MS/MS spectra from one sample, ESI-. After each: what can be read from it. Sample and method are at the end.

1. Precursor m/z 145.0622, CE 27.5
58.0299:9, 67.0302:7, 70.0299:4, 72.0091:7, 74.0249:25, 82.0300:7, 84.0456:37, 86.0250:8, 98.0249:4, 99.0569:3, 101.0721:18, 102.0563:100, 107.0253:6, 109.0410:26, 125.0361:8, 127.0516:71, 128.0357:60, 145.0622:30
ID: [M-H]-, C5H10N2O3, N=C(O)CCC(N)C(=O)O, Glutamine [level 2].
Fragment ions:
- 58.0299: C2H4NO-
- 67.0302: C3H3N2-
- 70.0299: C3H4NO-
- 72.0091: C2H2NO2-
- 74.0249: C2H4NO2- glycinate
- 82.0300: C4H4NO-
- 84.0456: C4H6NO-
- 86.0250: C3H4NO2-
- 98.0249: C4H4NO2-
- 99.0569: C4H7N2O-
- 101.0721: C4H9N2O-
- 102.0563: C4H8NO2-
- 109.0410: C5H5N2O-
- 127.0516: C5H7N2O2-
- 128.0357: C5H6NO3-
- 145.0622: C5H9N2O3- precursor

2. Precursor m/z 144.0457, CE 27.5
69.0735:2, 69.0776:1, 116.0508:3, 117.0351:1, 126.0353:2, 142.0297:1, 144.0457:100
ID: C9H6NO-; most likely C9H7NO as [M-H]-. No structure assigned.
Fragment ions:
- 116.0508: C8H6N-
- 117.0351: C8H5O-
- 144.0457: C9H6NO- precursor

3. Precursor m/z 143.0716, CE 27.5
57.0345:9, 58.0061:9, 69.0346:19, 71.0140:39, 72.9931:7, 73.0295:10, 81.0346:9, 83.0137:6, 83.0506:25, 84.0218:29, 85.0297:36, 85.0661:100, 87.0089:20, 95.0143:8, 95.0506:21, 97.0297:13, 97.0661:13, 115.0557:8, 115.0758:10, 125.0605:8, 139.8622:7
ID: Ion formula C7H11O3-; adduct and structure open.
Fragment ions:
- 57.0345: C3H5O-
- 69.0346: C4H5O-
- 71.0140: C3H3O2-
- 72.9931: C2HO3-
- 73.0295: C3H5O2-
- 81.0346: C5H5O-
- 83.0137: C4H3O2-
- 83.0506: C5H7O-
- 85.0297: C4H5O2-
- 85.0661: C5H9O-
- 87.0089: C3H3O3-
- 95.0143: C5H3O2-
- 95.0506: C6H7O-
- 97.0297: C5H5O2-
- 97.0661: C6H9O-
- 115.0758: C6H11O2-
- 125.0605: C7H9O2-

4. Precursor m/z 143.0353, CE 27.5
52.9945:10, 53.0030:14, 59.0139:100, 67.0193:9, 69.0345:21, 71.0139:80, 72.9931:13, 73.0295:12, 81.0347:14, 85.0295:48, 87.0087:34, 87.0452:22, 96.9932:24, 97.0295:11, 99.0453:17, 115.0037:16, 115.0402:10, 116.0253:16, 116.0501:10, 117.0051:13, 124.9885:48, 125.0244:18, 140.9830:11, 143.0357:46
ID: Ion formula C6H7O4-; adduct and structure open.
Fragment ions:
- 53.0030: C3HO-
- 59.0139: C2H3O2-
- 67.0193: C4H3O-
- 69.0345: C4H5O-
- 71.0139: C3H3O2-
- 72.9931: C2HO3-
- 73.0295: C3H5O2-
- 81.0347: C5H5O-
- 85.0295: C4H5O2-
- 87.0087: C3H3O3-
- 87.0452: C4H7O2-
- 96.9932: C4HO3-
- 97.0295: C5H5O2-
- 99.0453: C5H7O2-
- 115.0037: C4H3O4-
- 115.0402: C5H7O3-
- 125.0244: C6H5O3-
- 143.0357: C6H7O4- precursor

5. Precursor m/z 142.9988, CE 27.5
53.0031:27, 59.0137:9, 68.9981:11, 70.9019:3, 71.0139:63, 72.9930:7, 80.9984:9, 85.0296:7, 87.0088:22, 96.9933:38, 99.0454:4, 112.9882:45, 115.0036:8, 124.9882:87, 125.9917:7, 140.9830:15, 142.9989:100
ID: Ion formula C5H3O5-; adduct and structure open.
Fragment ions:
- 53.0031: C3HO-
- 59.0137: C2H3O2-
- 68.9981: C3HO2-
- 71.0139: C3H3O2-
- 72.9930: C2HO3-
- 80.9984: C4HO2-
- 87.0088: C3H3O3-
- 96.9933: C4HO3-
- 112.9882: C4HO4-
- 115.0036: C4H3O4-
- 142.9989: C5H3O5- precursor

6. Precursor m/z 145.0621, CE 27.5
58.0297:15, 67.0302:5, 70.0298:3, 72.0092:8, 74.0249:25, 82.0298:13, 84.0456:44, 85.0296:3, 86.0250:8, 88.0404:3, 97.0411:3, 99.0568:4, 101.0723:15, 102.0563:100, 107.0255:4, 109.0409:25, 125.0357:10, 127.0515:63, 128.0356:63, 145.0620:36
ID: [M-H]-, C5H10N2O3, N=C(O)CCC(N)C(=O)O, Glutamine [level 2].
Fragment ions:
- 58.0297: C2H4NO-
- 67.0302: C3H3N2-
- 70.0298: C3H4NO-
- 72.0092: C2H2NO2-
- 74.0249: C2H4NO2- glycinate
- 82.0298: C4H4NO-
- 84.0456: C4H6NO-
- 85.0296: C4H5O2-
- 86.0250: C3H4NO2-
- 97.0411: C4H5N2O-
- 99.0568: C4H7N2O-
- 101.0723: C4H9N2O-
- 102.0563: C4H8NO2-
- 109.0409: C5H5N2O-
- 127.0515: C5H7N2O2-
- 128.0356: C5H6NO3-
- 145.0620: C5H9N2O3- precursor

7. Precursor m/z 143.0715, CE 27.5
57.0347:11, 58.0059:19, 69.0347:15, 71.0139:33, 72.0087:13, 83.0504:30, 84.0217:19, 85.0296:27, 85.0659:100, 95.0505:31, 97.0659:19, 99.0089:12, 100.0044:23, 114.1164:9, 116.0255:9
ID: Ion formula C7H11O3-; adduct and structure open.
Fragment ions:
- 57.0347: C3H5O-
- 69.0347: C4H5O-
- 71.0139: C3H3O2-
- 83.0504: C5H7O-
- 85.0296: C4H5O2-
- 85.0659: C5H9O-
- 95.0505: C6H7O-
- 97.0659: C6H9O-
- 99.0089: C4H3O3-

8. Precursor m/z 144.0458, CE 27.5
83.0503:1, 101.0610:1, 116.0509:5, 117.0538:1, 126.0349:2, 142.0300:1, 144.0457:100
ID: C9H6NO-; most likely C9H7NO as [M-H]-. No structure assigned.
Fragment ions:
- 116.0509: C8H6N-
- 144.0457: C9H6NO- precursor
Possible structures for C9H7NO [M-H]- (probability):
- Indole-3-carboxaldehyde, O=Cc1c[nH]c2ccccc12, p=0.30
- Benzoylacetonitrile, N#CCC(=O)c1ccccc1, p=0.03
- other, p=0.67

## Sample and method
Organism listed for the study: Platycodon grandiflorus
Mass spectrometer: Q Exactive
Title: Reference metabolome of Platycodon grandiflorus, several tissues, redundant spectra removed
